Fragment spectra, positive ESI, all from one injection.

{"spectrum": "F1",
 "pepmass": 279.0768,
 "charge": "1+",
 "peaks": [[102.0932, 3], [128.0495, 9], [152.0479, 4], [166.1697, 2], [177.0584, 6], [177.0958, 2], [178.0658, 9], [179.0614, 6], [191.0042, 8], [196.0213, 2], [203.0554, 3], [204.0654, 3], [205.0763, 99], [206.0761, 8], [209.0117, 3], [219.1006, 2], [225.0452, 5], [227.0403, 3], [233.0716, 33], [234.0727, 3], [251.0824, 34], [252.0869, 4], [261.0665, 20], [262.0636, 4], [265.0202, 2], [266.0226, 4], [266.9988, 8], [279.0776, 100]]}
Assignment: C16H11N2O3+; most likely C16H10N2O3 as [M+H]+. No structure assigned. (p = 0.93). Retention 201 s.
Peaks:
  279.0776: precursor
  261.0665: C16H9N2O2+ (H2O lost)
  251.0824: C15H11N2O2+ (CO lost)
  233.0716: C15H9N2O+ (CH2O2 lost)
  205.0763: C14H9N2+ (C2H2O3 lost)
  179.0614: C12H7N2+ (C4H4O3 lost)
  178.0658: C13H8N+ (C3H3NO3 lost)
  128.0495: C9H6N+ (C7H5NO3 lost)
Candidates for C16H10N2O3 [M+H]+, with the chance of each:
  1-(furan-3-yl)-9H-pyrido[3,4-b]indole-3-carboxylic acid, O=C(O)c1cc2c([nH]c3ccccc32)c(-c2ccoc2)n1 16%
  Dehydroxymethylflazine, O=C(O)c1cc2c([nH]c3ccccc32)c(-c2ccco2)n1 15%
  none of these 69%

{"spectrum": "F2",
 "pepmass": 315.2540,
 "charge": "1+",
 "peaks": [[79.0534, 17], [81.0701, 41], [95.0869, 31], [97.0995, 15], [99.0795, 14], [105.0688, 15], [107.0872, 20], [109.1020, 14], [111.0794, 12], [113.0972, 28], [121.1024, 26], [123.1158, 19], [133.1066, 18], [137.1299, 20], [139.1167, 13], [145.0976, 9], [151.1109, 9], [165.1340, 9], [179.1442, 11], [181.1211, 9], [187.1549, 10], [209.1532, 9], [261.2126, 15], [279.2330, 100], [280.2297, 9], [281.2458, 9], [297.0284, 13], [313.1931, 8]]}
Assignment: Ion formula C18H35O4+; adduct and structure open. (p = 1.00). Retention 251 s.
Peaks:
  279.2330: C18H31O2+ (2 H2O lost)
  121.1024: C9H13+ (C9H22O4 lost)
  113.0972: C7H13O+
  109.1020: C8H13+
  81.0701: C6H9+
  79.0534: C6H7+

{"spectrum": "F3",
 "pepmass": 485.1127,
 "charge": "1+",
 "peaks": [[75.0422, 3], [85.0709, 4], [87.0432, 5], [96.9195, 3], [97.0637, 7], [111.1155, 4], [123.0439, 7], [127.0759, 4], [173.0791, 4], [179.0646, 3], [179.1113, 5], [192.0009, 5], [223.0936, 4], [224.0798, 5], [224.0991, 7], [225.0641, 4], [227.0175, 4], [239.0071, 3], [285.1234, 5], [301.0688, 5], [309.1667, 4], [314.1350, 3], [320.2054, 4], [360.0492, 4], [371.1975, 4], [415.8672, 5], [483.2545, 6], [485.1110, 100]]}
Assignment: Ion formula C23H21F3N2NaO3S+; adduct and structure open. Another ion of the same compound would help confirm this. (p = 0.95). Retention 412 s.
Peaks:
  485.1110: precursor
  127.0759: C7H11O2+
  123.0439: C7H7O2+
  87.0432: C4H7O2+

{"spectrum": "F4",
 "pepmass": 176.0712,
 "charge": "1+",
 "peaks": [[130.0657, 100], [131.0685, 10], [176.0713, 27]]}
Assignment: C10H10NO2+; most likely C10H9NO2 as [M+H]+. No structure assigned. (p = 0.98). Retention 169 s.
Peaks:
  176.0713: precursor
  130.0657: C9H8N+ (CH2O2 lost)
Candidates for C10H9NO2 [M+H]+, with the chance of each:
  Indole-3-acetic acid, O=C(O)Cc1c[nH]c2ccccc12 34%
  none of these 66%

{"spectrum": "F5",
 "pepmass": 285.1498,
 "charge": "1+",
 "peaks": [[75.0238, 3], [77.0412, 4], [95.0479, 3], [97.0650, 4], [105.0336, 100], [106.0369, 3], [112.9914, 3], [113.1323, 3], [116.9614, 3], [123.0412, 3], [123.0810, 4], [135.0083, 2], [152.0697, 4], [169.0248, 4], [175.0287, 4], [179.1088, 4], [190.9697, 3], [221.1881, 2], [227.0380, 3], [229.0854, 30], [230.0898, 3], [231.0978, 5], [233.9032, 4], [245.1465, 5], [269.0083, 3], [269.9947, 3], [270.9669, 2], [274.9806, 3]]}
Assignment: C18H21O3+; most likely C18H20O3 as [M+H]+. No structure assigned. (p = 0.94). Retention 314 s.
Peaks:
  229.0854: C14H13O3+ (C4H8 lost)
  105.0336: C7H5O+ (C11H16O2 lost)
Candidates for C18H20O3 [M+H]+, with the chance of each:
  (2-tert-butyl-4-methoxyphenyl) benzoate, COc1ccc(OC(=O)c2ccccc2)c(C(C)(C)C)c1 25%
  none of these 75%

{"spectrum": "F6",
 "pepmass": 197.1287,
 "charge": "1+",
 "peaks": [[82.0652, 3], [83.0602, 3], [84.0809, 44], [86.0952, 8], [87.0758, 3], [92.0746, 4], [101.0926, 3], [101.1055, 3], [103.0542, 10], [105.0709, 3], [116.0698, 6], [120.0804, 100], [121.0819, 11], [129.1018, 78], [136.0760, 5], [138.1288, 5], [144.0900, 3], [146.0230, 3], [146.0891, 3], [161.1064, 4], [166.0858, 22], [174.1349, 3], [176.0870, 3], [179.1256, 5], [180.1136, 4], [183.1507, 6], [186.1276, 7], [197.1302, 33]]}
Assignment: Ion formula C10H17N2O2+; adduct and structure open. (p = 0.92). Retention 133 s.
Peaks:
  197.1302: precursor
  166.0858: C9H12NO2+ (CH5N lost)
  138.1288: C9H16N+ (CHNO2 lost)
  136.0760: C8H10NO+ (C2H7NO lost)
  129.1018: C6H13N2O+ (C4H4O lost)
  120.0804: C8H10N+ (C2H7NO2 lost)
  103.0542: C8H7+ (C2H10N2O2 lost)
  84.0809: C5H10N+ (C5H7NO2 lost)
Candidates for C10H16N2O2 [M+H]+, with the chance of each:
  N-(2-oxoazepan-3-yl)but-2-enamide, CC=CC(=O)NC1CCCCNC1=O 15%
  none of these 85%

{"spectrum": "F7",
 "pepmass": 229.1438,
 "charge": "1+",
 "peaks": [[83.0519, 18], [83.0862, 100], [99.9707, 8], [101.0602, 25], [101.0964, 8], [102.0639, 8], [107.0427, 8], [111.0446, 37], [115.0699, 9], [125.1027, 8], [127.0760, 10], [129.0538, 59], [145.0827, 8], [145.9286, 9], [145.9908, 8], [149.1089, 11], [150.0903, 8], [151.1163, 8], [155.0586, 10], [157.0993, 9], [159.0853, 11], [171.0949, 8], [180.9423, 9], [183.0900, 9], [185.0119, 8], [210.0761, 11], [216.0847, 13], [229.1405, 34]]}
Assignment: Ion formula C12H21O4+; adduct and structure open. (p = 0.95). Retention 172 s.
Peaks:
  127.0760: C7H11O2+ (C5H10O2 lost)
  111.0446: C6H7O2+ (C6H14O2 lost)
  101.0964: C6H13O+ (C6H8O3 lost)
  101.0602: C5H9O2+ (C7H12O2 lost)
  83.0862: C6H11+ (C6H10O4 lost)
Candidates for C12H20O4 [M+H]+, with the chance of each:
  1,8-dioxacyclotetradecane-2,7-dione, O=C1CCCCC(=O)OCCCCCCO1 18%
  4-methyl-1,7-dioxacyclotridecane-8,12-dione, CC1CCOCC(=O)CCCC(=O)OCC1 3%
  none of these 79%

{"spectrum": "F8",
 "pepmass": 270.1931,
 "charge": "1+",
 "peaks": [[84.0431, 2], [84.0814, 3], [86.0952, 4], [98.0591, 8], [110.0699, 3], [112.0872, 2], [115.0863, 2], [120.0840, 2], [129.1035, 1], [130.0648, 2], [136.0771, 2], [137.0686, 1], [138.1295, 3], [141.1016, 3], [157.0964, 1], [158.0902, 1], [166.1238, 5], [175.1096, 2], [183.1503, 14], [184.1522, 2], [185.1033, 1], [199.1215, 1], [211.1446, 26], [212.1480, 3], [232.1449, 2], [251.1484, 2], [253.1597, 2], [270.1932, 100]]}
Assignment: C12H24N5O2+; most likely C12H23N5O2 as [M+H]+. No structure assigned. (p = 0.95). Retention 83 s.
Peaks:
  270.1932: precursor
  211.1446: C11H19N2O2+ (CH5N3 lost)
  185.1033: C7H13N4O2+ (C5H11N lost)
  183.1503: C10H19N2O+ (C2H5N3O lost)
  166.1238: C10H16NO+ (C2H8N4O lost)
  141.1016: C7H13N2O+ (C5H11N3O lost)
  130.0648: C9H8N+ (C3H16N4O2 lost)
  115.0863: C5H11N2O+ (C7H13N3O lost)
  112.0872: C5H10N3+ (C7H14N2O2 lost)
  84.0814: C5H10N+ (C7H14N4O2 lost)
Candidates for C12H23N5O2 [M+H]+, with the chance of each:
  cyclo(L-Leu-Arg), CC(C)CC1NC(=O)C(CCCNC(=N)N)NC1=O 49%
  CCC(C)C1NC(=O)C(CCCNC(=N)N)NC1=O (in silico) 8%
  none of these 43%

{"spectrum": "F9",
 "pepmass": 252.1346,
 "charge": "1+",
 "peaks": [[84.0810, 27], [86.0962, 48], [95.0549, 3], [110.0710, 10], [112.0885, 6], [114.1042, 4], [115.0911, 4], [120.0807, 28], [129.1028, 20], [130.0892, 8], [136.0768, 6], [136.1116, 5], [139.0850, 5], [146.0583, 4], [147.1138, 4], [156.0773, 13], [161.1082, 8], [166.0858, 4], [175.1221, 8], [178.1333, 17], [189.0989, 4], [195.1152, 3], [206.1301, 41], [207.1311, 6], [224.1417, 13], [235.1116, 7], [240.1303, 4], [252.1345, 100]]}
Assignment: C12H18N3O3+; most likely C12H17N3O3 as [M+H]+. No structure assigned. (p = 0.74). Retention 138 s.
Peaks:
  252.1345: precursor
  206.1301: C11H16N3O+ (CH2O2 lost)
  178.1333: C10H16N3+ (C2H2O3 lost)
  166.0858: C9H12NO2+ (C3H6N2O lost)
  161.1082: C10H13N2+ (C2H5NO3 lost)
  156.0773: C6H10N3O2+ (C6H8O lost)
  147.1138: C6H15N2O2+ (C6H3NO lost)
  136.1116: C9H14N+ (C3H4N2O3 lost)
  136.0768: C8H10NO+ (C4H8N2O2 lost)
  129.1028: C6H13N2O+ (C6H5NO2 lost)
  120.0807: C8H10N+ (C4H8N2O3 lost)
  110.0710: C5H8N3+ (C7H10O3 lost)
  86.0962: C5H12N+ (C7H6N2O3 lost)
  84.0810: C5H10N+ (C7H8N2O3 lost)

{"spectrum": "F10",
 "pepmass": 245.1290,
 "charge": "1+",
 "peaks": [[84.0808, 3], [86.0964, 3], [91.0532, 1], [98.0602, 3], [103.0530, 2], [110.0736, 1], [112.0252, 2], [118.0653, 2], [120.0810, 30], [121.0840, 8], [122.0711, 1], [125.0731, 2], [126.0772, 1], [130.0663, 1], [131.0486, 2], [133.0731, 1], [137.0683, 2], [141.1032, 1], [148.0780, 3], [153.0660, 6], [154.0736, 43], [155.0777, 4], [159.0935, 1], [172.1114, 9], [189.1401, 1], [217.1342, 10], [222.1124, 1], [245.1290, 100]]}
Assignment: Ion formula C14H17N2O2+; adduct and structure open. (p = 1.00). Retention 159 s.
Peaks:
  245.1290: precursor
  217.1342: C13H17N2O+ (CO lost)
  172.1114: C12H14N+ (C2H3NO2 lost)
  154.0736: C7H10N2O2+•
  153.0660: C7H9N2O2+ (C7H8 lost)
  131.0486: C9H7O+ (C5H10N2O lost)
  120.0810: C8H10N+ (C6H7NO2 lost)
  118.0653: C8H8N+ (C6H9NO2 lost)
  98.0602: C5H8NO+ (C9H9NO lost)
  86.0964: C5H12N+ (C9H5NO2 lost)
  84.0808: C5H10N+ (C9H7NO2 lost)

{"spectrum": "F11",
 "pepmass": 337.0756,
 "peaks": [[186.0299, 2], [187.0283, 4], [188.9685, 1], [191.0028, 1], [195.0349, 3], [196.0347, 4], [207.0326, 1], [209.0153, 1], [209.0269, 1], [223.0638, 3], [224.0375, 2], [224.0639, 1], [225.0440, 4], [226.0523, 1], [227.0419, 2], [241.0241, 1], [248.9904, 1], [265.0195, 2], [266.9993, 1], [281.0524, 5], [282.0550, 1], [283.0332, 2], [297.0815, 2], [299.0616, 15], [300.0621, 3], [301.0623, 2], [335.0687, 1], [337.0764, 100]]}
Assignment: No annotation. Retention 272 s.

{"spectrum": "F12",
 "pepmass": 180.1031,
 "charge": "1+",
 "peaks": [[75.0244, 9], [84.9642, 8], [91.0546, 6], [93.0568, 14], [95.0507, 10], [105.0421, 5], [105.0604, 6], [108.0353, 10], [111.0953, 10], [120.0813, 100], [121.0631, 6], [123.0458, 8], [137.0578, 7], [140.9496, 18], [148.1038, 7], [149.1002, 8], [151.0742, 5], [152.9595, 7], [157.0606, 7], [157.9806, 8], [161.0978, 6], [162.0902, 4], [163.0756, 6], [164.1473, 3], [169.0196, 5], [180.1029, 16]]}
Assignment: C10H14NO2+; most likely C10H13NO2 as [M+H]+. No structure assigned. (p = 0.94). Retention 198 s.
Peaks:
  180.1029: precursor
  163.0756: C10H11O2+ (NH3 lost)
  120.0813: C8H10N+ (C2H4O2 lost)
  93.0568: C6H7N+•
  91.0546: C7H7+ (C3H7NO2 lost)
Candidates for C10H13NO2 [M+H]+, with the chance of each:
  Methyl l-phenylalaninate, COC(=O)C(N)Cc1ccccc1 25%
  none of these 75%

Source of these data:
Source: Eggerthella lenta
Acquired on: maXis
Preparation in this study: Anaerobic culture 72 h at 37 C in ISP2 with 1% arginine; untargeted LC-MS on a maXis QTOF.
Run details: strain: CC86D54; medium: ISP2 with 1% arginine; method: maXis; time: 72 h; setting: anaerobic, 37 C
Data set: UCSF E lenta cultures of 30 isolates
